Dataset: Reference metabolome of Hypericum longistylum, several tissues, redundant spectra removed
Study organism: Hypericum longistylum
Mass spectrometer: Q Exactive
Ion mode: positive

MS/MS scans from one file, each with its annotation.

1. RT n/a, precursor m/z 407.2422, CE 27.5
67.055 (189) <C5H7+>; 79.055 (202) <C6H7+>; 93.070 (319) <C7H9+>; 105.070 (330) <C8H9+>; 107.086 (337) <C8H11+>; 121.101 (403) <C9H13+>; 133.101 (309) <C10H13+>; 135.117 (707) <C10H15+>; 137.060 (579) <C8H9O2+>; 161.096 (306) <C11H13O+>; 175.112 (237) <C12H15O+>; 189.091 (223) <C12H13O2+>; 191.070 (460) <C11H11O3+>; 203.106 (668) <C13H15O2+>; 217.086 (221) <C13H13O3+>; 221.117 (250) <C13H17O3+>; 249.111 (243) <C14H17O4+>; 313.180 (291) <C20H25O3+ loss of C3H10O3>; 331.190 (681) <C20H27O4+ loss of C3H8O2>; 349.201 (289) <C20H29O5+ loss of C3H6O>; 371.222 (999) <C23H31O4+ loss of 2 H2O>; 389.235 (639)
What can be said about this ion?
The ion is C23H35O6+. Confidence 0.99.

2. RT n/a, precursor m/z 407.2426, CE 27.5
57.071 (850) <C4H9+>; 69.071 (476) <C5H9+>; 81.070 (729) <C6H9+>; 93.070 (412) <C7H9+>; 95.086 (321) <C7H11+>; 105.070 (477) <C8H9+>; 107.086 (363) <C8H11+>; 121.101 (389) <C9H13+>; 133.101 (335) <C10H13+>; 135.117 (478) <C10H15+>; 145.101 (355) <C11H13+>; 165.055 (999) <C9H9O3+>; 169.049 (878) <C8H9O4+>; 173.096 (508) <C12H13O+>; 205.085 (508) <C12H13O3+>; 221.116 (422); 223.096 (662); 245.117 (404) <C15H17O3+>; 303.159 (455) <C18H23O4+>; 321.169 (319) <C18H25O5+ loss of C5H10O>; 363.232 (322); 389.237 (500)
Identity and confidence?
Likely formula C23H34O6 ([M+H]+, ion C23H35O6+). Confidence 0.91.

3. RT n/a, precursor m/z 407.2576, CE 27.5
57.071 (736) <C4H9+>; 69.071 (214) <C5H9+>; 85.065 (105) <C5H9O+>; 95.086 (487) <C7H11+>; 173.096 (109) <C12H13O+>; 221.132 (95) <C17H17+>; 235.149 (92) <C18H19+>; 239.143 (148) <C17H19O+>; 263.143 (195) <C19H19O+>; 263.179 (100) <C20H23+>; 267.138 (150) <C18H19O2+>; 275.143 (104) <C20H19O+>; 277.195 (103) <C21H25+>; 291.138 (107) <C20H19O2+>; 305.189 (252); 321.185 (115) <C22H25O2+ loss of C5H10O>; 333.185 (249) <C23H25O2+ loss of C4H10O>; 337.216 (104) <C23H29O2+ loss of C4H6O>; 339.195 (342) <C22H27O3+ loss of C5H8>; 351.195 (526) <C23H27O3+ loss of C4H8>; 389.247 (999) <C27H33O2+ loss of H2O>; 407.257 (712) <C27H35O3+ precursor>
Which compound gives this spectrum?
The ion is C27H35O3+. Confidence 0.96.
Candidates, with the chance of each: CCC(C)C(=O)C1=C2OC3(C)CC2(CC2C3CCC2(C)O)C(=O)C(C)(CC=C(C)C)C1=O as [M+H-2H2O]+: 7% | CC1(C)C(=O)C2=C(OC3(C)C(CC4CC3C4(C)C)C2c2ccccc2)C(C)(C)C1=O as [M+H]+: 4% | something else: 89%

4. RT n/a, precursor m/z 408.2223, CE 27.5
67.055 (85) <C5H7+>; 69.071 (70) <C5H9+>; 79.055 (37); 81.070 (321) <C6H9+>; 83.086 (44) <C6H11+>; 85.029 (148) <C4H5O2+>; 91.055 (76) <C7H7+>; 93.070 (42) <C7H9+>; 95.086 (60) <C7H11+>; 97.029 (43) <C5H5O2+>; 105.070 (144) <C8H9+>; 107.086 (77) <C8H11+>; 119.086 (128) <C9H11+>; 121.101 (137) <C9H13+>; 123.117 (185) <C9H15+>; 147.117 (513) <C11H15+>; 165.127 (362) <C11H17O+>; 180.086 (44) <C6H14NO5+>; 183.138 (131) <C11H19O2+>; 193.122 (48) <C12H17O2+>; 211.133 (65) <C12H19O3+>; 229.143 (999) <C12H21O4+>
Which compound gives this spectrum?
Likely formula C18H30O9 ([M+NH4]+, ion C18H34NO9+). Confidence 0.99.

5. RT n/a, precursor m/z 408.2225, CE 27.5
67.055 (43) <C5H7+>; 81.070 (103) <C6H9+>; 85.029 (55) <C4H5O2+>; 91.055 (45) <C7H7+>; 95.086 (32) <C7H11+>; 97.065 (33) <C6H9O+>; 105.070 (53) <C8H9+>; 107.086 (39) <C8H11+>; 119.086 (71) <C9H11+>; 121.101 (50) <C9H13+>; 123.117 (62) <C9H15+>; 133.101 (33) <C10H13+>; 147.117 (259) <C11H15+>; 157.101 (43); 165.127 (115) <C11H17O+>; 175.112 (59) <C12H15O+>; 175.148 (40); 193.158 (33); 211.132 (50) <C12H19O3+>; 211.169 (91); 229.143 (999) <C12H21O4+>; 257.045 (39)
What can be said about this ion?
Level 3: related to the [M+NH4]+ ion of 12:4+3O fatty acyl hexoside, O=C(O)CC1CCC(=O)C1CC=CCCOC1OC(CO)C(O)C(O)C1O, with +H2 (+2.0157 Da). (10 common, 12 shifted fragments) That gives C18H30O9 ([M+NH4]+). The link is tentative.
